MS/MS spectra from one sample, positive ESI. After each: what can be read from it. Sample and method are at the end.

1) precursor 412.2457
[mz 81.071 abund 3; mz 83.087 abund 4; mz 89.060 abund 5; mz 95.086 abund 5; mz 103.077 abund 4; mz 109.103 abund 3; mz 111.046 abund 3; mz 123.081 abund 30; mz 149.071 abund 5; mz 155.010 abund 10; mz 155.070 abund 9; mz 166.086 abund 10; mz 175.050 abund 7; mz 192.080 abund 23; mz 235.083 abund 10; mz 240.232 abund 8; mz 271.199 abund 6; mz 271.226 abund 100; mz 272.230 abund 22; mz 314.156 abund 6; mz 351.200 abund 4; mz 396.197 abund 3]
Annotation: lysophosphatidylethanolamine; LPE 13:0; C18H38NO7P; [M+H]+. It comes off at 308 s.
Annotated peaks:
89.060 C4H9O2+
95.086 C7H11+
123.081 C8H11O+
155.010 C3H8O5P+
166.086 C9H12NO2+
192.080 C7H15NO3P+
240.232 C15H30NO+ loss of C3H9O6P
271.226 C16H31O3+ loss of C2H8NO4P

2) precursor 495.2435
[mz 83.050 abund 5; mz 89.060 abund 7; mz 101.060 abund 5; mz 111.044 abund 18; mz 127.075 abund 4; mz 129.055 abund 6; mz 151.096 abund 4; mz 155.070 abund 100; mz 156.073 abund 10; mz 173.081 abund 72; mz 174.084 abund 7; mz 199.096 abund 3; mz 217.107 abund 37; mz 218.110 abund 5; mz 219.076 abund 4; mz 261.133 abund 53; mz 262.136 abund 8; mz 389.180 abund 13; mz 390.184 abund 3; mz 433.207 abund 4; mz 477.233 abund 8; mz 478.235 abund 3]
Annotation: Ion formula probably C22H39O12+. This ion alone may not settle the call. Estimated probability 0.53. It comes off at 209 s.
Annotated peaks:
83.050 C5H7O+
89.060 C4H9O2+
101.060 C5H9O2+
111.044 C6H7O2+
129.055 C6H9O3+
151.096 C6H15O4+
173.081 C8H13O4+
217.107 C10H17O5+
261.133 C12H21O6+
389.180 C18H29O9+ loss of C4H10O3
477.233 C22H37O11+ loss of H2O

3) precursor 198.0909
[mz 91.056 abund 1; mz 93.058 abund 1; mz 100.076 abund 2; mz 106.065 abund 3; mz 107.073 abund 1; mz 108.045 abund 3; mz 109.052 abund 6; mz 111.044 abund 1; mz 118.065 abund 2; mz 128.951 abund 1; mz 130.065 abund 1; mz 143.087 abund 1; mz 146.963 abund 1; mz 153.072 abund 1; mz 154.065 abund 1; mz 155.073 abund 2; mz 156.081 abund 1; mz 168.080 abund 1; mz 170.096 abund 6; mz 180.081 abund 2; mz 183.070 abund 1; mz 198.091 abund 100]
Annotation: Ion formula C13H12NO+; adduct and structure open. Estimated probability 0.98. It comes off at 280 s.
Annotated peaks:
93.058 C6H7N+•
106.065 C7H8N+ loss of C6H4O
107.073 C7H9N+•
108.045 C6H6NO+ loss of C7H6
109.052 C6H7NO+•
118.065 C8H8N+ loss of C5H4O
130.065 C9H8N+ loss of C4H4O
154.065 C11H8N+ loss of C2H4O
156.081 C11H10N+ loss of C2H2O
168.080 C12H10N+ loss of CH2O
170.096 C12H12N+ loss of CO
180.081 C13H10N+ loss of H2O
198.091 precursor

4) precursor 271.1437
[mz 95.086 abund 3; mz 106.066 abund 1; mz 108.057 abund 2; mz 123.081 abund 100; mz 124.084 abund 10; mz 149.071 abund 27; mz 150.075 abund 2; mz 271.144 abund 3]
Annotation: Ion formula probably C16H19N2O2+. Estimated probability 0.80. It comes off at 319 s.
Annotated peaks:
123.081 C8H11O+ loss of C8H8N2O
149.071 C8H9N2O+ loss of C8H10O
271.144 precursor

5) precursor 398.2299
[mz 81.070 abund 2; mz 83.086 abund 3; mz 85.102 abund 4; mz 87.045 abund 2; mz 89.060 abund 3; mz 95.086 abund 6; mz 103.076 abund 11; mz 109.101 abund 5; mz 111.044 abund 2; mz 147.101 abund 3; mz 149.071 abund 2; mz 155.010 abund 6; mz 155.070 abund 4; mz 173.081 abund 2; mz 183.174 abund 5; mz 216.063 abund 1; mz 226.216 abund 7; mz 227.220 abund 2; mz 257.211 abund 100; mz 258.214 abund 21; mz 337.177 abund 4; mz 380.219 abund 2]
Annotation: Fragments are those of a lysophosphatidylethanolamine. Mass fits LPE 12:0, C17H36NO7P, as [M+H]+. The spectrum gives chain length, not branching or attachment site. It comes off at 286 s.
Annotated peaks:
95.086 C7H11+
103.076 C5H11O2+
109.101 C8H13+
155.010 C3H8O5P+
183.174 C12H23O+
226.216 C14H28NO+ loss of C3H9O6P
257.211 C15H29O3+ loss of C2H8NO4P
337.177 C15H30O6P+ loss of C2H7NO

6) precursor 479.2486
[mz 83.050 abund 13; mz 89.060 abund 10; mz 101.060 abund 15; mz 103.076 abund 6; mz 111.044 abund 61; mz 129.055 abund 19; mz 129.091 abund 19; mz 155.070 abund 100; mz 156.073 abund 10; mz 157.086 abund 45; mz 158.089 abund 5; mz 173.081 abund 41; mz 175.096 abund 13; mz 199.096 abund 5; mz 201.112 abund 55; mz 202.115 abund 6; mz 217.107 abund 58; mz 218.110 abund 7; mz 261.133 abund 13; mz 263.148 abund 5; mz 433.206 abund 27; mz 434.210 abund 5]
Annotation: C22H39O11+; most likely C22H38O11 as [M+H]+. No structure assigned. Estimated probability 0.79. It comes off at 263 s.
Possible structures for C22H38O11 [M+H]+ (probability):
CCOC(=O)CCCCC(=O)OCCOCCOCCOC(=O)CCCCC(=O)OCCO (in silico): 7%
CCOC(=O)CCCCC(=O)OCCOCCOC(=O)CCCCC(=O)OCCOCCO (in silico): 3%
other: 90%
Annotated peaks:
83.050 C5H7O+
89.060 C4H9O2+
101.060 C5H9O2+
103.076 C5H11O2+
111.044 C6H7O2+
129.055 C6H9O3+
129.091 C7H13O2+
157.086 C8H13O3+
173.081 C8H13O4+
175.096 C8H15O4+
199.096 C10H15O4+
201.112 C10H17O4+
217.107 C10H17O5+
261.133 C12H21O6+
263.148 C12H23O6+
433.206 C20H33O10+ loss of C2H6O

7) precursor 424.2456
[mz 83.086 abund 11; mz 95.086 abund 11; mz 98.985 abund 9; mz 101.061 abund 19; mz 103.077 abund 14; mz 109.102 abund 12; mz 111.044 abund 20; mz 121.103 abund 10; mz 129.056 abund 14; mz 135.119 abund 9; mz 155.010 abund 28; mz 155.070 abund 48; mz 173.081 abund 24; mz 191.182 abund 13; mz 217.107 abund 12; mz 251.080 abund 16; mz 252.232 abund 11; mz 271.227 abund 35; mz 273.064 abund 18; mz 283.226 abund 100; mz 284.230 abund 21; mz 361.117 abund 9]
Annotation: [M+H]+ of LPE 14:1, C19H38NO7P (rule-based lipid annotation). It comes off at 305 s.
Annotated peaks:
83.086 C6H11+
95.086 C7H11+
98.985 H4O4P+
109.102 C8H13+
111.044 C6H7O2+
155.010 C3H8O5P+
173.081 C8H13O4+
252.232 C16H30NO+ loss of C3H9O6P
271.227 C16H31O3+ loss of C3H8NO4P
283.226 C17H31O3+ loss of C2H8NO4P

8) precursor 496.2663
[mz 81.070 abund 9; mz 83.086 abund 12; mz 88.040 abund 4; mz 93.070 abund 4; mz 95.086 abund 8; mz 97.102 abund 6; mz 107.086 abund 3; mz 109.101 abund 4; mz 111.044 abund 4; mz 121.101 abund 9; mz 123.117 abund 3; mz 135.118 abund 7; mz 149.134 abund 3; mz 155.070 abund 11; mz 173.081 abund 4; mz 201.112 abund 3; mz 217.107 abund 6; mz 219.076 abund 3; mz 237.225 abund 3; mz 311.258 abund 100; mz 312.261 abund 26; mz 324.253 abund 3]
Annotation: Ion formula C22H43NO9P+; adduct and structure open. Estimated probability 1.00. It comes off at 324 s.
Annotated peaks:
81.070 C6H9+
83.086 C6H11+
88.040 C3H6NO2+
93.070 C7H9+
95.086 C7H11+
97.102 C7H13+
111.044 C6H7O2+
121.101 C9H13+
173.081 C8H13O4+
217.107 C10H17O5+
311.258 C19H35O3+ loss of C3H8NO6P

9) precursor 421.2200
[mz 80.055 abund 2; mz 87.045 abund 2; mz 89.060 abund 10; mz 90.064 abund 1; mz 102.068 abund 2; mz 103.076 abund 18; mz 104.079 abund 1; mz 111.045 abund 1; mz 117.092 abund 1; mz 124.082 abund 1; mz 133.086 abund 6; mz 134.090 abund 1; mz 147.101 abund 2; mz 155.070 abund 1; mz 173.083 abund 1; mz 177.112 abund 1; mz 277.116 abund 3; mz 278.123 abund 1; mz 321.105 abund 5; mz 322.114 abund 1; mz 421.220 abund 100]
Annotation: C18H38KO8+; most likely C18H38O8 as [M+K]+. No structure assigned. This ion alone may not settle the call. Estimated probability 0.91. It comes off at 208 s.
Annotated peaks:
89.060 C4H9O2+
103.076 C5H11O2+
133.086 C6H13O3+
147.101 C7H15O3+
177.112 C8H17O4+
421.220 precursor

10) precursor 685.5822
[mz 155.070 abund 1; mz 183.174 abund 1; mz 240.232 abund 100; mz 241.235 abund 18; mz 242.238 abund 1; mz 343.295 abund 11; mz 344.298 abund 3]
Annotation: Ion formula C38H77N4O6+; adduct and structure open. Estimated probability 0.97. It comes off at 281 s.
Possible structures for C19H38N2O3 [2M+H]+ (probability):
Lauramidopropyl betaine, CCCCCCCCCCCC(=O)NCCC[N+](C)(C)CC(=O)[O-]: 30%
other: 70%
Annotated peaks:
240.232 C15H30NO+
343.295 C19H39N2O3+

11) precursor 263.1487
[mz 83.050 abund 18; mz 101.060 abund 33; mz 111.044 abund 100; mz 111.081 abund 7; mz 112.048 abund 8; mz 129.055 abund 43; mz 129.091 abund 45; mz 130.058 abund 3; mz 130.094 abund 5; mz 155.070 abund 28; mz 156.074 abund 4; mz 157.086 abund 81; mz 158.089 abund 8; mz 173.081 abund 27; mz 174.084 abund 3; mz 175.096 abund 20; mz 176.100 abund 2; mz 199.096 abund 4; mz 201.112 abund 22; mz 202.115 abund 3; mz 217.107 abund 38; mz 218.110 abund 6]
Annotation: C12H23O6+; most likely C12H22O6 as [M+H]+. No structure assigned. Class: Fatty Acyls. Estimated probability 1.00. It comes off at 258 s.
Possible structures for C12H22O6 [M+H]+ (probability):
CCOC(=O)CCCCC(=O)OCCOCCO (in silico): 21%
other: 79%
Annotated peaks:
83.050 C5H7O+ loss of C7H16O5
101.060 C5H9O2+ loss of C7H14O4
111.044 C6H7O2+ loss of C6H16O4
111.081 C7H11O+ loss of C5H12O5
129.055 C6H9O3+ loss of C6H14O3
129.091 C7H13O2+ loss of C5H10O4
157.086 C8H13O3+ loss of C4H10O3
173.081 C8H13O4+ loss of C4H10O2
175.096 C8H15O4+ loss of C4H8O2
201.112 C10H17O4+ loss of C2H6O2
217.107 C10H17O5+ loss of C2H6O

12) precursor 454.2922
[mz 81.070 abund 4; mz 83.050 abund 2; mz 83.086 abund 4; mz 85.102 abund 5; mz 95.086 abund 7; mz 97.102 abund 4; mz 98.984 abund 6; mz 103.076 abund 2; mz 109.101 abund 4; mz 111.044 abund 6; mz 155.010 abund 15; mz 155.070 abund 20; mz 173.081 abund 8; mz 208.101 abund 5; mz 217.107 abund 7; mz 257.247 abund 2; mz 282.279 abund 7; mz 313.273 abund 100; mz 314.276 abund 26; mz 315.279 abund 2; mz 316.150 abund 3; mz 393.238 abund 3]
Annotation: lysophosphatidylethanolamine; LPE 16:0; C21H44NO7P; [M+H]+. It comes off at 357 s.
Annotated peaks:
81.070 C6H9+
83.086 C6H11+
85.102 C6H13+
95.086 C7H11+
98.984 H4O4P+
109.101 C8H13+
111.044 C6H7O2+
155.010 C3H8O5P+
173.081 C8H13O4+
282.279 C18H36NO+ loss of C3H9O6P
313.273 C19H37O3+ loss of C2H8NO4P

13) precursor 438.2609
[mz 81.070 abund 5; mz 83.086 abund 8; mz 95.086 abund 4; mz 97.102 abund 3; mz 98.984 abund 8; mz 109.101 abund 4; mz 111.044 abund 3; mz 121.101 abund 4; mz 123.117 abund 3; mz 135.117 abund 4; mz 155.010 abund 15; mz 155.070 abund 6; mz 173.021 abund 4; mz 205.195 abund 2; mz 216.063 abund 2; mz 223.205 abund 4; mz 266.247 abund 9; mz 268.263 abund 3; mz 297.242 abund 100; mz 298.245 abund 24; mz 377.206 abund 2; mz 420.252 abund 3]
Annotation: Fragments are those of a lysophosphatidylethanolamine. Mass fits LPE 15:1, C20H40NO7P, as [M+H]+. It comes off at 318 s.
Annotated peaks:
81.070 C6H9+
83.086 C6H11+
95.086 C7H11+
98.984 H4O4P+
155.010 C3H8O5P+
297.242 C18H33O3+ loss of C2H8NO4P

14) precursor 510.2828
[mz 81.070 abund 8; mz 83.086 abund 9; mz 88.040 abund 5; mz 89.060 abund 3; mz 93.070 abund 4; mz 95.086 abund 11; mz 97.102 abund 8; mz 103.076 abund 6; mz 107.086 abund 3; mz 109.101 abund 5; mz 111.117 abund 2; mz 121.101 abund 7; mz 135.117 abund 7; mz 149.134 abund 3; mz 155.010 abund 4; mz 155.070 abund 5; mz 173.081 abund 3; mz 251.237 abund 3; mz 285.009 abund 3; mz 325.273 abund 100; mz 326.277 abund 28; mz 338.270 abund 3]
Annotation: Ion formula C23H45NO9P+; adduct and structure open. Class: Glycerophospholipids. Estimated probability 0.94. It comes off at 343 s.
Annotated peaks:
81.070 C6H9+
83.086 C6H11+
88.040 C3H6NO2+
95.086 C7H11+
97.102 C7H13+
103.076 C5H11O2+
109.101 C8H13+
121.101 C9H13+
135.117 C10H15+
325.273 C20H37O3+ loss of C3H8NO6P

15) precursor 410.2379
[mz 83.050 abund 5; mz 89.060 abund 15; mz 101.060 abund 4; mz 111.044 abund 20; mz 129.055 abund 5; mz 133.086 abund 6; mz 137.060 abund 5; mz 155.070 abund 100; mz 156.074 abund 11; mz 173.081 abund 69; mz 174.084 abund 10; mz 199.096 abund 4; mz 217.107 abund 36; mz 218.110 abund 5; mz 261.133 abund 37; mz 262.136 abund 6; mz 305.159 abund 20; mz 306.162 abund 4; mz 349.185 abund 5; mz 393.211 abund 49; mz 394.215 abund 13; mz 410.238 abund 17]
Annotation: C18H36NO9+; most likely C18H32O9 as [M+NH4]+. No structure assigned. Estimated probability 0.89. It comes off at 198 s.
Possible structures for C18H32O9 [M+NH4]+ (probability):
O=C1CCCCC(=O)OCCOCCOCCOCCOCCOCCO1 (in silico): 12%
other: 88%
Annotated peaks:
83.050 C5H7O+
89.060 C4H9O2+
111.044 C6H7O2+
129.055 C6H9O3+
133.086 C6H13O3+
137.060 C8H9O2+
173.081 C8H13O4+
217.107 C10H17O5+ loss of C8H19NO4
261.133 C12H21O6+ loss of C6H15NO3
305.159 C14H25O7+ loss of C4H11NO2
349.185 C16H29O8+ loss of C2H7NO
393.211 C18H33O9+ loss of NH3
410.238 precursor

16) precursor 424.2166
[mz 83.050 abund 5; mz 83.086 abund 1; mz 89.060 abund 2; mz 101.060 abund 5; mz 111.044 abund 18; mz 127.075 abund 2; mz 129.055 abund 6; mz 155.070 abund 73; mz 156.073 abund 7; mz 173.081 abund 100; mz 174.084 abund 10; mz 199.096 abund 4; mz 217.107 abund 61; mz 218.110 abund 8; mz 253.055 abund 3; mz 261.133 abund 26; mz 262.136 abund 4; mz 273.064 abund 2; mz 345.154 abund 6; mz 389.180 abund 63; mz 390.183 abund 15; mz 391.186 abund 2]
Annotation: C18H34NO10+; most likely C18H30O10 as [M+NH4]+. No structure assigned. Estimated probability 0.98. It comes off at 193 s.
Possible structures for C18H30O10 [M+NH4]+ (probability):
O=C(O)CCCCC(=O)OCCOCCOCCOC(=O)CCCCC(=O)O: 30%
O=C(CCCCC(=O)OCCOC(=O)CCCCC(=O)OCCO)OCCO: 5%
O=C(O)CCCCC(=O)OCCOCCOC(=O)CCCCC(=O)OCCO (in silico): 3%
other: 62%
Annotated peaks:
83.050 C5H7O+
101.060 C5H9O2+
111.044 C6H7O2+
129.055 C6H9O3+
173.081 C8H13O4+
217.107 C10H17O5+
261.133 C12H21O6+ loss of C6H13NO4
345.154 C16H25O8+ loss of C2H9NO2
389.180 C18H29O9+ loss of H2O + NH3

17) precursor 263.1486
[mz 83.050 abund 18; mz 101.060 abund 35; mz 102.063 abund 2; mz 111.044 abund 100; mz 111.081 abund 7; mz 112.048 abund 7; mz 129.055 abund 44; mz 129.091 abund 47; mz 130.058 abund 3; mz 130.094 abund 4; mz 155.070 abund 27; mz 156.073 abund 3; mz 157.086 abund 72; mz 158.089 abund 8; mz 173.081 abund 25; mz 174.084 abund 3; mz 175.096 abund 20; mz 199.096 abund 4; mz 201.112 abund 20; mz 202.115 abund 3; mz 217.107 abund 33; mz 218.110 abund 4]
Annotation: C12H23O6+; most likely C12H22O6 as [M+H]+. No structure assigned. Estimated probability 1.00. It comes off at 188 s.
Possible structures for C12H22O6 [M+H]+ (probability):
CCOC(=O)CCCCC(=O)OCCOCCO (in silico): 21%
other: 79%
Annotated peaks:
83.050 C5H7O+ loss of C7H16O5
101.060 C5H9O2+ loss of C7H14O4
111.044 C6H7O2+ loss of C6H16O4
111.081 C7H11O+ loss of C5H12O5
129.055 C6H9O3+ loss of C6H14O3
129.091 C7H13O2+ loss of C5H10O4
157.086 C8H13O3+ loss of C4H10O3
173.081 C8H13O4+ loss of C4H10O2
175.096 C8H15O4+ loss of C4H8O2
201.112 C10H17O4+ loss of C2H6O2
217.107 C10H17O5+ loss of C2H6O

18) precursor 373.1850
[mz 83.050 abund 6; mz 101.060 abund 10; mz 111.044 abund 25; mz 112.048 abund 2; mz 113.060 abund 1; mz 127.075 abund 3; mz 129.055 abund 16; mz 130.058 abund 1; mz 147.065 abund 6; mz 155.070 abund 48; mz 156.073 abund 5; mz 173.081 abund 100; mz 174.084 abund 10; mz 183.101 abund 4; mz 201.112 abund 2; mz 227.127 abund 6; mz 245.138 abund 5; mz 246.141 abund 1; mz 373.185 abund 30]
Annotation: C18H29O8+; most likely C18H28O8 as [M+H]+. No structure assigned. Estimated probability 0.87. It comes off at 280 s.
Possible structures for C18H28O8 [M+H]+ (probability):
O=C1CCCCC(=O)OCCOC(=O)CCCCC(=O)OCCCCO1 (in silico): 12%
O=C1CCCCC(=O)OCCCCOC(=O)CCC(=O)OCCCCO1 (in silico): 3%
other: 85%
Annotated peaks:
83.050 C5H7O+
101.060 C5H9O2+
111.044 C6H7O2+
129.055 C6H9O3+
147.065 C6H11O4+
173.081 C8H13O4+
227.127 C12H19O4+ loss of C6H10O4
245.138 C12H21O5+ loss of C6H8O3
373.185 precursor

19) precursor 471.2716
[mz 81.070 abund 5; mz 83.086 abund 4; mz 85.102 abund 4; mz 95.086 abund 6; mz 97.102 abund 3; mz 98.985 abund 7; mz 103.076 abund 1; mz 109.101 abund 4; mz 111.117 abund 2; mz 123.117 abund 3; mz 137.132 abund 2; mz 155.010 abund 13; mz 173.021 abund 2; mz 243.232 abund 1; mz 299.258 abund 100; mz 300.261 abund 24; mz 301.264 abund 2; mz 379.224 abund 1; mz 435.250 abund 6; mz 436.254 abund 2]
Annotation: Lipid LPG 15:0 (C21H43O9P, [M+H]+); chains and positions are not fixed. Estimated probability 0.95. It comes off at 346 s.
Annotated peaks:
81.070 C6H9+
95.086 C7H11+
98.985 H4O4P+
109.101 C8H13+
155.010 C3H8O5P+
299.258 C18H35O3+ loss of C3H9O6P
435.250 C21H40O7P+ loss of 2 H2O

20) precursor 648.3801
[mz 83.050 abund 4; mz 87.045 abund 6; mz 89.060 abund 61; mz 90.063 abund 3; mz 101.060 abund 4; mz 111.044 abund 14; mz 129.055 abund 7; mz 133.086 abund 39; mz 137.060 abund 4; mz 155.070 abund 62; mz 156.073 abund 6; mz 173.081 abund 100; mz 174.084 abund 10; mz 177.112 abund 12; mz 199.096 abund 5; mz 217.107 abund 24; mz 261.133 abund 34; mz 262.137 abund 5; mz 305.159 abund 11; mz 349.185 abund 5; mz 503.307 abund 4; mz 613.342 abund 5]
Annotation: C28H58NO15+; most likely C28H54O15 as [M+NH4]+. No structure assigned. Estimated probability 0.99. It comes off at 189 s.
Possible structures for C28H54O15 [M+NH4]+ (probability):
O=C(O)CCCCC(=O)OCCOCCOCCOCCOCCOCCOCCOCCOCCOCCOCCO: 43%
other: 57%
Annotated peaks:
83.050 C5H7O+
87.045 C4H7O2+
89.060 C4H9O2+
111.044 C6H7O2+
129.055 C6H9O3+
133.086 C6H13O3+
137.060 C8H9O2+
173.081 C8H13O4+
177.112 C8H17O4+
199.096 C10H15O4+
217.107 C10H17O5+
261.133 C12H21O6+
305.159 C14H25O7+
349.185 C16H29O8+
503.307 C22H47O12+ loss of C6H11NO3
613.342 C28H53O14+ loss of H2O + NH3

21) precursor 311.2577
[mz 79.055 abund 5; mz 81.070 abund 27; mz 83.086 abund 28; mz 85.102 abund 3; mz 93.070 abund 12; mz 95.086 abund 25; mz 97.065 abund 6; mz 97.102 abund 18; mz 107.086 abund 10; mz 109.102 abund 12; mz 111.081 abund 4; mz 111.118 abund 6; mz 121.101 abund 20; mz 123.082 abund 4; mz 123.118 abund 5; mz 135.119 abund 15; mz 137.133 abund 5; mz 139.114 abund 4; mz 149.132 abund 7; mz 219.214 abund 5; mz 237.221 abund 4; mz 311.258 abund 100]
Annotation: Ion formula C19H35O3+; adduct and structure open. Estimated probability 1.00. It comes off at 336 s.
Annotated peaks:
79.055 C6H7+
81.070 C6H9+
83.086 C6H11+
93.070 C7H9+
95.086 C7H11+
97.065 C6H9O+
97.102 C7H13+
107.086 C8H11+
109.102 C8H13+
111.081 C7H11O+
121.101 C9H13+ loss of C10H22O3
137.133 C10H17+ loss of C9H18O3
149.132 C11H17+ loss of C8H18O3
237.221 C16H29O+ loss of C3H6O2
311.258 precursor

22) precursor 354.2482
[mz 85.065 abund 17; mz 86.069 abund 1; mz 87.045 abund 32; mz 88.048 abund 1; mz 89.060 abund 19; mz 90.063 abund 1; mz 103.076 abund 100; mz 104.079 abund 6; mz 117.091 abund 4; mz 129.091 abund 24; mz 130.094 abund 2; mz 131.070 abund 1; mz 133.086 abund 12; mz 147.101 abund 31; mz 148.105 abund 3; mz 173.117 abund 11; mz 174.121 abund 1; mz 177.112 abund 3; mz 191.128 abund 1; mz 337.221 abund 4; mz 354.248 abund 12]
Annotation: C16H36NO7+; most likely C16H32O7 as [M+NH4]+. No structure assigned. Class: Organooxygen compounds. Estimated probability 0.88. It comes off at 187 s.
Annotated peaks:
85.065 C5H9O+
87.045 C4H7O2+
89.060 C4H9O2+
103.076 C5H11O2+
129.091 C7H13O2+
133.086 C6H13O3+
147.101 C7H15O3+
173.117 C9H17O3+ loss of C7H19NO4
354.248 precursor

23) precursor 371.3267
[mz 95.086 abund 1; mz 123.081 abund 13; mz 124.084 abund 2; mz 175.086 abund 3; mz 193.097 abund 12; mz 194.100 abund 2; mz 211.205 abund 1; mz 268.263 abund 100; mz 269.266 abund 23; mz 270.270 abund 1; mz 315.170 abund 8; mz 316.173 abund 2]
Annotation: Ion formula C21H43N2O3+; adduct and structure open. Estimated probability 0.99. It comes off at 327 s.
Annotated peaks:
123.081 C8H11O+
268.263 C17H34NO+ loss of C4H9NO2

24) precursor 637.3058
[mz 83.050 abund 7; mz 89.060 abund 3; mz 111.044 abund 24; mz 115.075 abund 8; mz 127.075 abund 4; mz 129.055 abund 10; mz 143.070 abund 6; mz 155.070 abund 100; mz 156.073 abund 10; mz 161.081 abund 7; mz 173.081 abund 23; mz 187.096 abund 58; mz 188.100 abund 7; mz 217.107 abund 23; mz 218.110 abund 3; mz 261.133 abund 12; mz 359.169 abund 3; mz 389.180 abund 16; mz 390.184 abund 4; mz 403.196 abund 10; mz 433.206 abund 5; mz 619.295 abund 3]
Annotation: C29H49O15+; most likely C29H48O15 as [M+H]+. No structure assigned. Estimated probability 0.78. It comes off at 282 s.
Possible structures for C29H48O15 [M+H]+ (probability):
COC(=O)CCCCC(=O)OCCOCCOC(=O)CCCCC(=O)OCCOCCOC(=O)CCCCC(=O)OCCO (in silico): 13%
other: 87%
Annotated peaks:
83.050 C5H7O+
111.044 C6H7O2+
115.075 C6H11O2+
127.075 C7H11O2+
129.055 C6H9O3+
143.070 C7H11O3+
161.081 C7H13O4+
173.081 C8H13O4+
187.096 C9H15O4+
217.107 C10H17O5+
261.133 C12H21O6+
389.180 C18H29O9+
403.196 C19H31O9+
433.206 C20H33O10+

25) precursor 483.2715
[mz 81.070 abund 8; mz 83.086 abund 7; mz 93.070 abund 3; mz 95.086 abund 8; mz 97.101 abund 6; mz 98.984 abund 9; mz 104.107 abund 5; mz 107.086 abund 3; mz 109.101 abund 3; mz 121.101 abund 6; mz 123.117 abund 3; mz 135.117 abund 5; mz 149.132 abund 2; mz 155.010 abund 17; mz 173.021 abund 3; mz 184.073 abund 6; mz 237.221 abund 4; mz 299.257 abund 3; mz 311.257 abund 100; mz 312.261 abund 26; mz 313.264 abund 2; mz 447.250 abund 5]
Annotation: C22H44O9P+; most likely C22H43O9P as [M+H]+. No structure assigned. Estimated probability 0.96. It comes off at 344 s.
Annotated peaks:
81.070 C6H9+
83.086 C6H11+
95.086 C7H11+
97.101 C7H13+
98.984 H4O4P+
121.101 C9H13+
135.117 C10H15+
155.010 C3H8O5P+
311.257 C19H35O3+ loss of C3H9O6P
447.250 C22H40O7P+ loss of 2 H2O

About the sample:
Organism: Homo sapiens
Instrument: Q Exactive
Preparation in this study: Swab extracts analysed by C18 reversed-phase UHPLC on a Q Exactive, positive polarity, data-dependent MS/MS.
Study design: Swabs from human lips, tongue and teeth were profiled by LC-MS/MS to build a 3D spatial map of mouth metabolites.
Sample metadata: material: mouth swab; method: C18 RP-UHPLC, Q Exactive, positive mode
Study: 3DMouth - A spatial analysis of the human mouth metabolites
